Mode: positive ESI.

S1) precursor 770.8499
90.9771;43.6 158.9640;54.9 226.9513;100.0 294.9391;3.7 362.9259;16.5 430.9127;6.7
Not annotated. Elutes at 839 s.

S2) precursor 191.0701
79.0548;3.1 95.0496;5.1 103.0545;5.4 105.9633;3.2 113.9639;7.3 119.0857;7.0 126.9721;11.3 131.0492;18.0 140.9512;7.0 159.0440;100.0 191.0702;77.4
Ion formula C11H11O3+; adduct and structure open. Elutes at 847 s.
Assigned peaks: 95.0496 = C6H7O+ | 103.0545 = C8H7+ | 119.0857 = C9H11+ | 131.0492 = C9H7O+ | 159.0440 = C10H7O2+ | 191.0702 = C11H11O3+ precursor

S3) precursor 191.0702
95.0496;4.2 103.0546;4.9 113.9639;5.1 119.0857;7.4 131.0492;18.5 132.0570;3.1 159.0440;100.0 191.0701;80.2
Ion formula C11H11O3+; adduct and structure open. Elutes at 852 s.
Assigned peaks: 95.0496 = C6H7O+ | 103.0546 = C8H7+ | 119.0857 = C9H11+ | 131.0492 = C9H7O+ | 159.0440 = C10H7O2+ | 191.0701 = C11H11O3+ precursor

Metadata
Sample origin: Stachytarpheta cayennensis
Acquired on: Q Exactive
Extract: methanol-water (4:1)
Material: plant
Method: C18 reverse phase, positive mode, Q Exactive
Latitude and longitude as deposited: 21.62 N, 158.02 W
Title: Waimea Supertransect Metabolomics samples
